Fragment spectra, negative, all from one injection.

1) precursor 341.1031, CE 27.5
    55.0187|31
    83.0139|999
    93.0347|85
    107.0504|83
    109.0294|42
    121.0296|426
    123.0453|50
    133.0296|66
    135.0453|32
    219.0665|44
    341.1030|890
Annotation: Ion C19H17O6-, likely [M-H]- of C19H18O6; structure open.
Chance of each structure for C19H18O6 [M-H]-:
O=C1OCC(Cc2ccc3c(c2)OCO3)C1Cc1ccc(O)c(O)c1 20%
O=C1OCC(Cc2ccc(O)c(O)c2)C1Cc1ccc2c(c1)OCO2 17%
O=C1OCC(Cc2ccc3c(c2)OCO3)C1C(O)c1ccc(O)cc1 4%
other 59%

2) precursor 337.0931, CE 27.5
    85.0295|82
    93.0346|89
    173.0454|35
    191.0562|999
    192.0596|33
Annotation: Level 2: 1,3,4-trihydroxy-5-[(E)-3-(4-hydroxyphenyl)prop-2-enoyl]oxycyclohexane-1-carboxylic acid | C16H18O8 | [M-H]- | O=C(C=Cc1ccc(O)cc1)OC1CC(O)(C(=O)O)CC(O)C1O.

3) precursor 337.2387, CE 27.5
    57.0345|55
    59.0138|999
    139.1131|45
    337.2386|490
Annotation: The ion is C20H33O4-.

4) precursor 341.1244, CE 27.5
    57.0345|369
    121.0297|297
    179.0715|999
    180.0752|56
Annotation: Ion C16H21O8-, likely [M-H]- of C16H22O8; structure open. Class: Organooxygen compounds.
Chance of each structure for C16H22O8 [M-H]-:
Myzodendrone, CC(=O)CCc1ccc(O)c(OC2OC(CO)C(O)C(O)C2O)c1 10%
CC(=O)CCc1ccc(OC2OC(CO)C(O)C(O)C2O)c(O)c1 6%
other 84%

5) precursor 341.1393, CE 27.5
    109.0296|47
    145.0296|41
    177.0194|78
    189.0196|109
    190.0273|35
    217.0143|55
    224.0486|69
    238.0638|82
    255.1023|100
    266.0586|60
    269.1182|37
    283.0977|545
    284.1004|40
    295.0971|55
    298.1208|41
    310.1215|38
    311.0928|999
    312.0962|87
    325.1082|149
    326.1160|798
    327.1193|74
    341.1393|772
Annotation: Ion C20H21O5-, likely [M-H]- of C20H22O5; structure open.

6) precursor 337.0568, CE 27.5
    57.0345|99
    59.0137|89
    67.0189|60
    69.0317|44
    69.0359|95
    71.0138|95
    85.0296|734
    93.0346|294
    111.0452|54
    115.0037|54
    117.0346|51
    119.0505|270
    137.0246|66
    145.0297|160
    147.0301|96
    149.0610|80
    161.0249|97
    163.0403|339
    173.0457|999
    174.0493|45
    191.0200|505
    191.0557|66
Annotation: Ion C15H13O9-, likely [M-H]- of C15H14O9; structure open.

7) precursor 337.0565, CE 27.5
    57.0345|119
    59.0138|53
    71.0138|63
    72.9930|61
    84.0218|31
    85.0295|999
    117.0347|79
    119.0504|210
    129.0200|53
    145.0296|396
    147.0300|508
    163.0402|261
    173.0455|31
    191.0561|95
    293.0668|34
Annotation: Ion C15H13O9-, likely [M-H]- of C15H14O9; structure open.
Chance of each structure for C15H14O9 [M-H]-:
O=C(C=Cc1ccc(O)cc1)OC(C(=O)O)C1OC(=O)C(O)C1O (in silico) 7%
O=C(O)CC(C(=O)O)C(OC(=O)C=Cc1ccc(O)cc1)C(=O)O 4%
O=C(O)CC(CC(=O)O)(OC(=O)C=Cc1ccc(O)cc1)C(=O)O (in silico) 4%
other 85%

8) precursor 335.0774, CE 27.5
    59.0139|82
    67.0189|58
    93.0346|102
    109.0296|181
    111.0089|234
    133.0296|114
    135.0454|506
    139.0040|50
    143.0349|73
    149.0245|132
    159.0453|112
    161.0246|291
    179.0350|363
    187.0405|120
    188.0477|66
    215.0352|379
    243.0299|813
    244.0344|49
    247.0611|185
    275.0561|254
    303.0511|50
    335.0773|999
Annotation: The ion is C16H15O8-.

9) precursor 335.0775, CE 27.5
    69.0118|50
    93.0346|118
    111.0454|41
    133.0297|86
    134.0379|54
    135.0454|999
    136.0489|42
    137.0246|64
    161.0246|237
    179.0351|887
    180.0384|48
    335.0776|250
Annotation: Ion C16H15O8-, likely [M-H]- of C16H16O8; structure open. Class: Cinnamic acids and derivatives.
Chance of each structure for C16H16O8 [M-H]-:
Dattelic acid, O=C(C=Cc1ccc(O)c(O)c1)OC1CC(C(=O)O)=CC(O)C1O 30%
O=C(C=Cc1ccc(O)c(O)c1)OC12CC(O)C(O)C(C1)OC2=O 10%
3-Caffeoylquinic acid lactone, O=C(C=Cc1ccc(O)c(O)c1)OC1CC2(O)CC(OC2=O)C1O 5%
4-o-caffeoylshikimic acid, O=C(C=Cc1ccc(O)c(O)c1)OC1C(O)C=C(C(=O)O)CC1O 5%
O=C(C=Cc1ccc(O)c(O)c1)OC1CC2(O)CC(O)C1OC2=O 4%
other 46%

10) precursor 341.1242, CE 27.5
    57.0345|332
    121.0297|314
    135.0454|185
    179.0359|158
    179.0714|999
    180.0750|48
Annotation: Ion C16H21O8-, likely [M-H]- of C16H22O8; structure open.
Chance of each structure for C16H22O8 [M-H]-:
Myzodendrone, CC(=O)CCc1ccc(O)c(OC2OC(CO)C(O)C(O)C2O)c1 10%
CC(=O)CCc1ccc(OC2OC(CO)C(O)C(O)C2O)c(O)c1 6%
other 84%

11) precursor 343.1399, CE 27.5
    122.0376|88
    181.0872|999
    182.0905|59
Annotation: Ion C16H23O8-, likely [M-H]- of C16H24O8; structure open. Class: Organooxygen compounds.
Chance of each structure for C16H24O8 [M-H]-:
CC(O)CCc1ccc(OC2OC(CO)C(O)C(O)C2O)c(O)c1 (in silico) 9%
CC(O)CCc1ccc(O)c(OC2OC(CO)C(O)C(O)C2O)c1 (in silico) 8%
other 83%

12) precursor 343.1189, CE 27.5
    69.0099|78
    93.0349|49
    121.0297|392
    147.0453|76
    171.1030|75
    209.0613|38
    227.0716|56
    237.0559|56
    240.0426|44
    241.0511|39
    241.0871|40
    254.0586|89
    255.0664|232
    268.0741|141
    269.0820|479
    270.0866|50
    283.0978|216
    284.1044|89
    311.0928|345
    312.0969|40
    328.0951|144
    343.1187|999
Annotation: The ion is C19H19O6-.

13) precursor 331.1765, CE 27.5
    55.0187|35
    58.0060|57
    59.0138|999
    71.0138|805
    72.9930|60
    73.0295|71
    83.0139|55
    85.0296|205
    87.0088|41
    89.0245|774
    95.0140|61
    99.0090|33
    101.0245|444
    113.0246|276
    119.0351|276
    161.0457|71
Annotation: Ion C16H27O7-, likely [M-H]- of C16H28O7; structure open. Class: Prenol lipids.

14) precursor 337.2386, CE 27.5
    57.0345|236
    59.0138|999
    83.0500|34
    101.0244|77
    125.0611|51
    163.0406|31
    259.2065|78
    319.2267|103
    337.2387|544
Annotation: The ion is C20H33O4-.

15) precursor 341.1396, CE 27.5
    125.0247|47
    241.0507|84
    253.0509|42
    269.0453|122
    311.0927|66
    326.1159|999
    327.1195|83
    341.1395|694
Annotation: Ion C20H21O5-, likely [M-H]- of C20H22O5; structure open.

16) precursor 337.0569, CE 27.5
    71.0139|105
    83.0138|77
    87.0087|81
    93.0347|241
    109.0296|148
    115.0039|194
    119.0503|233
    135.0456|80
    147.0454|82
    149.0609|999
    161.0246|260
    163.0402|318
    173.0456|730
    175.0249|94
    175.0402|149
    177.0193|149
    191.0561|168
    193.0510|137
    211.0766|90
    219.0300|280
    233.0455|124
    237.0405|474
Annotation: Ion C15H13O9-, likely [M-H]- of C15H14O9; structure open.

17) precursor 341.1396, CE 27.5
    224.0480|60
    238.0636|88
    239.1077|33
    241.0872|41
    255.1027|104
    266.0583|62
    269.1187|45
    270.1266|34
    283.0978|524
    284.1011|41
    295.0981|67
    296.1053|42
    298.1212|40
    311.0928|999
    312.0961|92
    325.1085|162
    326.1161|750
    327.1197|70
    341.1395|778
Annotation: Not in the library, but it fragments like 3-(3,4-dimethoxyphenyl)-6-hydroxy-4-methyl-2H-chromen-2-one (COc1ccc(-c2c(C)c3cc(O)ccc3oc2=O)cc1OC) offset by +30.0470 = +C2H6. So [M-H]- of C20H22O5. The scaffold is a hypothesis. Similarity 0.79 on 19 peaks.

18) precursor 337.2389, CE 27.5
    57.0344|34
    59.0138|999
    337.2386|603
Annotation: The ion is C20H33O4-.

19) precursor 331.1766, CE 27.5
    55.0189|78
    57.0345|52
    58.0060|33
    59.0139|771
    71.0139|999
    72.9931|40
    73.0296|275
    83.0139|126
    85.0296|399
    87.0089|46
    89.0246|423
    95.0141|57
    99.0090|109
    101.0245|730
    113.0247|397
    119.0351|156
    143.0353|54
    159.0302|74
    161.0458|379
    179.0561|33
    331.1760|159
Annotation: Ion C16H27O7-, likely [M-H]- of C16H28O7; structure open. Class: Prenol lipids.

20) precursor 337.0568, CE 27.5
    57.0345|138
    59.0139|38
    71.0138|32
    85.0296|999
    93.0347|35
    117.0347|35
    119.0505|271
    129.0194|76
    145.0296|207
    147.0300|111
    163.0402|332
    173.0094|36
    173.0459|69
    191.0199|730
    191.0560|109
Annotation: The ion is C15H13O9-.

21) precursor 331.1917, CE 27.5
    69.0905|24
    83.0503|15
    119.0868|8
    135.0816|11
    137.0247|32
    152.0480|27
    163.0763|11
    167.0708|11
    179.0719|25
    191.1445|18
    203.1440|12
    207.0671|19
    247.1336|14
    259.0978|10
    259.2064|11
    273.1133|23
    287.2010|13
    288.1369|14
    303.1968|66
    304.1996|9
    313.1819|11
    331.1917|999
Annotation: The ion is C20H27O4-.

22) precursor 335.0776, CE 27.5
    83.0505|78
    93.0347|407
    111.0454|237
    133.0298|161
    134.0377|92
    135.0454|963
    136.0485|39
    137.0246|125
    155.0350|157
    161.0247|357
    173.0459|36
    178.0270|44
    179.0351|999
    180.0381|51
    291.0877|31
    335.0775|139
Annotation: Ion C16H15O8-, likely [M-H]- of C16H16O8; structure open. Class: Cinnamic acids and derivatives.
Chance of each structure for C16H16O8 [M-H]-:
Dattelic acid, O=C(C=Cc1ccc(O)c(O)c1)OC1CC(C(=O)O)=CC(O)C1O 30%
O=C(C=Cc1ccc(O)c(O)c1)OC12CC(O)C(O)C(C1)OC2=O 10%
3-Caffeoylquinic acid lactone, O=C(C=Cc1ccc(O)c(O)c1)OC1CC2(O)CC(OC2=O)C1O 5%
4-o-caffeoylshikimic acid, O=C(C=Cc1ccc(O)c(O)c1)OC1C(O)C=C(C(=O)O)CC1O 5%
O=C(C=Cc1ccc(O)c(O)c1)OC1CC2(O)CC(O)C1OC2=O 4%
other 46%

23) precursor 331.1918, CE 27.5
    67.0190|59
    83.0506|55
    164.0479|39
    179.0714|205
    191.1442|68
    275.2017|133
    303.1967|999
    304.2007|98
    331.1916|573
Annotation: The ion is C20H27O4-.

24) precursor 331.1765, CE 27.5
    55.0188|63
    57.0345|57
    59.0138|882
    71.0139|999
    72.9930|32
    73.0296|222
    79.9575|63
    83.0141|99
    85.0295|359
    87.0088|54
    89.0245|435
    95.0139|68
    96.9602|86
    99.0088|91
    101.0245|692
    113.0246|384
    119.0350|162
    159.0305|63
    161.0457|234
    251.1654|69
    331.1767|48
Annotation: Ion C16H27O7-, likely [M-H]- of C16H28O7; structure open. Class: Prenol lipids.

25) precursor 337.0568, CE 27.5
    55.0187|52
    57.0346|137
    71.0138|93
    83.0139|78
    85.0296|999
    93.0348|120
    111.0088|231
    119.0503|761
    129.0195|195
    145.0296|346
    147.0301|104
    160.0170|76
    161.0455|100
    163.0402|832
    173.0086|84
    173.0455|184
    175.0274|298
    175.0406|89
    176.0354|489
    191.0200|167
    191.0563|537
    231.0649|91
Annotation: Ion C15H13O9-, likely [M-H]- of C15H14O9; structure open.
Chance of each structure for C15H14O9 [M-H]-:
O=C(C=Cc1ccc(O)cc1)OC(C(=O)O)C1OC(=O)C(O)C1O (in silico) 7%
O=C(O)CC(C(=O)O)C(OC(=O)C=Cc1ccc(O)cc1)C(=O)O 4%
O=C(O)CC(CC(=O)O)(OC(=O)C=Cc1ccc(O)cc1)C(=O)O (in silico) 4%
other 85%

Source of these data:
Study organism: Schisandra chinensis
Mass spectrometer: Q Exactive
Study: Reference metabolome of Schisandra chinensis, several tissues, redundant spectra removed
